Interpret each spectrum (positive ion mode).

{"spectrum": 1, "precMz": 212.0947, "charge": "1+", "collisionEnergy": 35, "peaks": [[58.066, 1, "C3H8N+"], [72.081, 5, "C4H10N+"], [88.076, 1, "C4H10NO+"], [90.092, 13, "C4H12NO+"], [123.011, 8, "C3H7O3S+"], [164.038, 1, "C5H10NO3S+"], [168.069, 4, "C5H14NO3S+"], [212.095, 100, "C7H18NO4S+ precursor"]]}
Call: Composition C7H18NO4S+; not identified further. RT 12.7 min.

{"spectrum": 2, "precMz": 112.1122, "charge": "1+", "collisionEnergy": 35, "peaks": [[67.055, 7, "C5H7+"], [93.070, 2], [95.061, 7], [95.086, 64, "C7H11+"], [112.112, 100, "C7H14N+ precursor"]]}
Call: Composition C7H14N+; not identified further. RT 12.0 min.

{"spectrum": 3, "precMz": 276.1951, "charge": "1+", "collisionEnergy": 35, "peaks": [[57.071, 7, "C4H9+"], [157.014, 1], [161.096, 5, "C11H13O+"], [164.070, 3], [177.127, 9, "C12H17O+"], [203.107, 2], [217.158, 3], [233.190, 19, "C16H25O+"], [234.185, 100, "C15H24NO+"], [276.195, 2, "C17H26NO2+ precursor"]]}
Call: Composition C17H26NO2+; not identified further. RT 12.0 min.

{"spectrum": 4, "precMz": 130.0861, "charge": "1+", "collisionEnergy": 35, "peaks": [[84.045, 2], [84.081, 100, "C5H10N+"], [130.086, 47, "C6H12NO2+ precursor"]]}
Call: Likely formula C6H11NO2 ([M+H]+, ion C6H12NO2+). Class: Carboxylic acids and derivatives. RT 11.7 min.
Chance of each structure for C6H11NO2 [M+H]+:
- 0.11 Pipecolic acid, O=C(O)C1CCCCN1
- 0.04 cycloleucine, NC1(C(=O)O)CCCC1
- 0.85 none of these

{"spectrum": 5, "precMz": 184.0731, "charge": "1+", "collisionEnergy": 35, "peaks": [[86.097, 57, "C5H12N+"], [125.000, 39, "C2H6O4P+"], [126.950, 15], [166.131, 13], [184.073, 100, "C5H15NO4P+ precursor"]]}
Call: Composition C5H15NO4P+; not identified further. Class: Organic phosphoric acids and derivatives. RT 12.7 min.

{"spectrum": 6, "precMz": 112.1122, "charge": "1+", "collisionEnergy": 35, "peaks": [[67.055, 6, "C5H7+"], [70.066, 1], [93.070, 1], [95.061, 6], [95.086, 60, "C7H11+"], [112.112, 100, "C7H14N+ precursor"]]}
Call: Composition C7H14N+; not identified further. RT 12.3 min.

{"spectrum": 7, "precMz": 175.1187, "charge": "1+", "collisionEnergy": 35, "peaks": [[60.056, 52], [70.066, 100, "C4H8N+"], [72.081, 7, "C4H10N+"], [112.087, 8, "C5H10N3+"], [115.087, 2, "C5H11N2O+"], [116.071, 74, "C5H10NO2+ (piece *CCCC(N)C(=O)O)"], [130.098, 29, "C5H12N3O+"], [157.109, 4, "C6H13N4O+"], [158.092, 25, "C6H12N3O2+"], [175.119, 79, "C6H15N4O2+ precursor"]]}
Call: Level 2: Arginine | C6H14N4O2 | [M+H]+ | NC(N)=NCCCC(N)C(=O)O Stereochemistry is not determined. (Carboxylic acids and derivatives). RT 12.7 min.

{"spectrum": 8, "precMz": 184.0730, "charge": "1+", "collisionEnergy": 35, "peaks": [[60.082, 8, "C3H10N+"], [86.097, 55, "C5H12N+"], [89.980, 6], [118.965, 6], [125.000, 37, "C2H6O4P+"], [184.073, 100, "C5H15NO4P+ precursor"]]}
Call: Composition C5H15NO4P+; not identified further. RT 11.7 min.

{"spectrum": 9, "precMz": 162.1122, "charge": "1+", "collisionEnergy": 35, "peaks": [[60.082, 11, "C3H10N+"], [70.080, 2], [84.051, 2], [85.029, 6, "C4H5O2+"], [102.092, 6, "C5H12NO+"], [103.039, 26, "C4H7O3+"], [106.012, 2], [127.021, 2], [162.112, 100, "C7H16NO3+ precursor"]]}
Call: Composition C7H16NO3+; not identified further. RT 13.0 min.

{"spectrum": 10, "precMz": 171.1125, "charge": "1+", "collisionEnergy": 35, "peaks": [[72.045, 11, "C3H6NO+"], [83.086, 3, "C6H11+"], [89.071, 16, "C3H9N2O+"], [114.092, 7, "C6H12NO+"], [125.107, 49, "C7H13N2+"], [126.091, 5, "C7H12NO+"], [142.086, 4, "C7H12NO2+"], [153.102, 2, "C8H13N2O+"], [154.086, 8, "C8H12NO2+"], [171.113, 100, "C8H15N2O2+ precursor"]]}
Call: Composition C8H15N2O2+; not identified further. RT 11.6 min.

{"spectrum": 11, "precMz": 162.1122, "charge": "1+", "collisionEnergy": 35, "peaks": [[60.081, 8, "C3H10N+"], [85.028, 4, "C4H5O2+"], [102.092, 4, "C5H12NO+"], [103.039, 26, "C4H7O3+"], [109.108, 3], [116.921, 3], [144.066, 5], [158.047, 3], [162.113, 100, "C7H16NO3+ precursor"]]}
Call: Composition C7H16NO3+; not identified further. RT 12.2 min.

{"spectrum": 12, "precMz": 276.1951, "charge": "1+", "collisionEnergy": 35, "peaks": [[57.071, 9, "C4H9+"], [161.096, 4, "C11H13O+"], [163.112, 4], [177.127, 9, "C12H17O+"], [217.159, 3], [233.190, 14, "C16H25O+"], [234.161, 4], [234.185, 100, "C15H24NO+"], [234.210, 2], [276.195, 2, "C17H26NO2+ precursor"]]}
Call: Composition C17H26NO2+; not identified further. RT 12.8 min.

{"spectrum": 13, "precMz": 162.1121, "charge": "1+", "collisionEnergy": 35, "peaks": [[60.081, 13, "C3H10N+"], [77.100, 2], [85.029, 5, "C4H5O2+"], [102.092, 6, "C5H12NO+"], [103.039, 21, "C4H7O3+"], [156.989, 2], [162.112, 100, "C7H16NO3+ precursor"]]}
Call: Composition C7H16NO3+; not identified further. RT 11.8 min.

{"spectrum": 14, "precMz": 171.1127, "charge": "1+", "collisionEnergy": 35, "peaks": [[72.045, 13, "C3H6NO+"], [83.086, 5, "C6H11+"], [89.071, 18, "C3H9N2O+"], [108.081, 3, "C7H10N+"], [114.091, 4, "C6H12NO+"], [125.107, 59, "C7H13N2+"], [126.091, 4, "C7H12NO+"], [142.086, 3, "C7H12NO2+"], [154.086, 4, "C8H12NO2+"], [171.113, 100, "C8H15N2O2+ precursor"]]}
Call: Composition C8H15N2O2+; not identified further. RT 12.2 min.

{"spectrum": 15, "precMz": 104.0708, "charge": "1+", "collisionEnergy": 35, "peaks": [[58.066, 100, "C3H8N+"], [60.082, 37, "C3H10N+"], [62.930, 30], [75.045, 18, "C3H7O2+"], [86.061, 51, "C4H8NO+"], [101.959, 14], [104.071, 83, "C4H10NO2+ precursor"]]}
Call: Likely formula C4H9NO2 ([M+H]+, ion C4H10NO2+). RT 12.6 min.
Chance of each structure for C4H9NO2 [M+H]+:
- 0.23 3-aminoisobutanoic acid, CC(CN)C(=O)O
- 0.77 none of these

{"spectrum": 16, "precMz": 162.1123, "charge": "1+", "collisionEnergy": 35, "peaks": [[60.081, 9, "C3H10N+"], [85.029, 5, "C4H5O2+"], [102.091, 6, "C5H12NO+"], [103.039, 27, "C4H7O3+"], [116.028, 3], [129.868, 3], [162.112, 100, "C7H16NO3+ precursor"]]}
Call: Composition C7H16NO3+; not identified further. RT 12.6 min.

{"spectrum": 17, "precMz": 276.1949, "charge": "1+", "collisionEnergy": 35, "peaks": [[57.071, 8, "C4H9+"], [127.980, 2], [138.827, 2], [161.096, 6, "C11H13O+"], [163.113, 2], [177.127, 7, "C12H17O+"], [217.159, 5, "C15H21O+"], [233.190, 14, "C16H25O+"], [234.161, 3], [234.185, 100, "C15H24NO+"]]}
Call: Composition C17H26NO2+; not identified further. RT 12.4 min.
Chance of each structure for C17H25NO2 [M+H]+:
- 0.10 CC(C)(C)c1cc(C2CC(=O)N2)cc(C(C)(C)C)c1O (in silico)
- 0.03 3-(3,5-ditert-butyl-2-hydroxyphenyl)prop-2-enamide, CC(C)(C)c1cc(C=CC(N)=O)c(O)c(C(C)(C)C)c1
- 0.87 none of these

{"spectrum": 18, "precMz": 112.1122, "charge": "1+", "collisionEnergy": 35, "peaks": [[67.055, 7, "C5H7+"], [70.066, 1], [93.070, 2], [95.061, 7], [95.086, 63, "C7H11+"], [112.112, 100, "C7H14N+ precursor"]]}
Call: Composition C7H14N+; not identified further. RT 12.7 min.

{"spectrum": 19, "precMz": 212.0946, "charge": "1+", "collisionEnergy": 35, "peaks": [[58.066, 1, "C3H8N+"], [72.081, 5, "C4H10N+"], [88.076, 1, "C4H10NO+"], [90.092, 12, "C4H12NO+"], [123.011, 9, "C3H7O3S+"], [141.022, 1, "C3H9O4S+"], [164.037, 1, "C5H10NO3S+"], [168.069, 5, "C5H14NO3S+"], [212.095, 100, "C7H18NO4S+ precursor"]]}
Call: Composition C7H18NO4S+; not identified further. Class: Organic sulfonic acids and derivatives. RT 12.3 min.

{"spectrum": 20, "precMz": 112.1122, "charge": "1+", "collisionEnergy": 35, "peaks": [[67.055, 6, "C5H7+"], [93.070, 2], [95.061, 8], [95.086, 63, "C7H11+"], [97.089, 1], [112.112, 100, "C7H14N+ precursor"]]}
Call: Composition C7H14N+; not identified further. RT 11.6 min.

{"spectrum": 21, "precMz": 184.0730, "charge": "1+", "collisionEnergy": 35, "peaks": [[60.082, 8, "C3H10N+"], [85.082, 4], [86.097, 57, "C5H12N+"], [122.143, 4], [125.000, 44, "C2H6O4P+"], [184.073, 100, "C5H15NO4P+ precursor"]]}
Call: Composition C5H15NO4P+; not identified further. RT 11.3 min.

{"spectrum": 22, "precMz": 112.1122, "charge": "1+", "collisionEnergy": 35, "peaks": [[67.055, 7, "C5H7+"], [93.070, 1], [95.061, 9], [95.086, 64, "C7H11+"], [112.112, 100, "C7H14N+ precursor"]]}
Call: Composition C7H14N+; not identified further. RT 11.2 min.

{"spectrum": 23, "precMz": 104.0708, "charge": "1+", "collisionEnergy": 35, "peaks": [[58.066, 100, "C3H8N+"], [60.081, 21, "C3H10N+"], [62.930, 32], [85.999, 20], [86.061, 50, "C4H8NO+"], [104.071, 98, "C4H10NO2+ precursor"]]}
Call: Composition C4H10NO2+; not identified further. RT 12.2 min.
Chance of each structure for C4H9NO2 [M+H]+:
- 0.07 azetidin-1-ylmethanediol, OC(O)N1CCC1
- 0.05 3-amino-1-hydroxybutan-2-one, CC(N)C(=O)CO
- 0.04 1-hydroxy-1-(methylamino)propan-2-one, CNC(O)C(C)=O
- 0.84 none of these

{"spectrum": 24, "precMz": 171.1126, "charge": "1+", "collisionEnergy": 35, "peaks": [[72.045, 11, "C3H6NO+"], [83.086, 4, "C6H11+"], [89.071, 18, "C3H9N2O+"], [114.091, 4, "C6H12NO+"], [125.107, 53, "C7H13N2+"], [126.091, 4, "C7H12NO+"], [142.086, 3, "C7H12NO2+"], [153.103, 2], [154.086, 4, "C8H12NO2+"], [171.113, 100, "C8H15N2O2+ precursor"]]}
Call: Composition C8H15N2O2+; not identified further. RT 12.6 min.

{"spectrum": 25, "precMz": 184.0730, "charge": "1+", "collisionEnergy": 35, "peaks": [[60.081, 10, "C3H10N+"], [86.097, 62, "C5H12N+"], [125.000, 38, "C2H6O4P+"], [178.204, 11], [184.073, 100, "C5H15NO4P+ precursor"]]}
Call: Composition C5H15NO4P+; not identified further. RT 12.1 min.

{"spectrum": 26, "precMz": 171.1125, "charge": "1+", "collisionEnergy": 35, "peaks": [[72.045, 8, "C3H6NO+"], [83.086, 3, "C6H11+"], [89.071, 14, "C3H9N2O+"], [108.081, 2, "C7H10N+"], [114.092, 5, "C6H12NO+"], [125.107, 41, "C7H13N2+"], [126.092, 5, "C7H12NO+"], [142.086, 3, "C7H12NO2+"], [154.086, 5, "C8H12NO2+"], [171.113, 100, "C8H15N2O2+ precursor"]]}
Call: Composition C8H15N2O2+; not identified further. RT 11.2 min.

{"spectrum": 27, "precMz": 212.0946, "charge": "1+", "collisionEnergy": 35, "peaks": [[58.066, 1, "C3H8N+"], [59.050, 1, "C3H7O+"], [72.081, 4, "C4H10N+"], [88.076, 1, "C4H10NO+"], [90.092, 13, "C4H12NO+"], [123.011, 8, "C3H7O3S+"], [164.037, 1, "C5H10NO3S+"], [168.069, 4, "C5H14NO3S+"], [212.095, 100, "C7H18NO4S+ precursor"]]}
Call: Composition C7H18NO4S+; not identified further. Class: Organic sulfonic acids and derivatives. RT 11.5 min.

{"spectrum": 28, "precMz": 276.1951, "charge": "1+", "collisionEnergy": 35, "peaks": [[57.071, 6, "C4H9+"], [161.096, 3], [163.112, 2], [177.127, 8, "C12H17O+"], [203.107, 3], [217.160, 3], [233.190, 16, "C16H25O+"], [234.161, 3], [234.185, 100, "C15H24NO+"], [276.196, 3, "C17H26NO2+ precursor"]]}
Call: Composition C17H26NO2+; not identified further. RT 11.3 min.

{"spectrum": 29, "precMz": 130.0861, "charge": "1+", "collisionEnergy": 35, "peaks": [[57.071, 2], [60.056, 4], [70.066, 9, "C4H8N+"], [71.050, 7, "C4H7O+"], [74.097, 3], [84.045, 9, "C4H6NO+"], [84.081, 100, "C5H10N+"], [88.076, 2], [112.087, 1], [130.086, 52, "C6H12NO2+ precursor"]]}
Call: Composition C6H12NO2+; not identified further. Class: Carboxylic acids and derivatives. Possibly formed in the source. RT 12.5 min.

{"spectrum": 30, "precMz": 212.0946, "charge": "1+", "collisionEnergy": 35, "peaks": [[58.065, 1, "C3H8N+"], [72.081, 4, "C4H10N+"], [88.076, 1, "C4H10NO+"], [90.092, 12, "C4H12NO+"], [123.011, 8, "C3H7O3S+"], [168.069, 4, "C5H14NO3S+"], [212.095, 100, "C7H18NO4S+ precursor"]]}
Call: Composition C7H18NO4S+; not identified further. RT 11.9 min.

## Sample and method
Sample origin: Mus musculus
Instrument: Thermo Q Exactive Orbitrap
Sample metadata: genotype: wild type; material: placenta; method: HILIC, polarity switching, 13C-glucose tracing; chromatography: HILIC; SeQuant ZIC-HILIC (150 x 2.1mm,5um)
Project: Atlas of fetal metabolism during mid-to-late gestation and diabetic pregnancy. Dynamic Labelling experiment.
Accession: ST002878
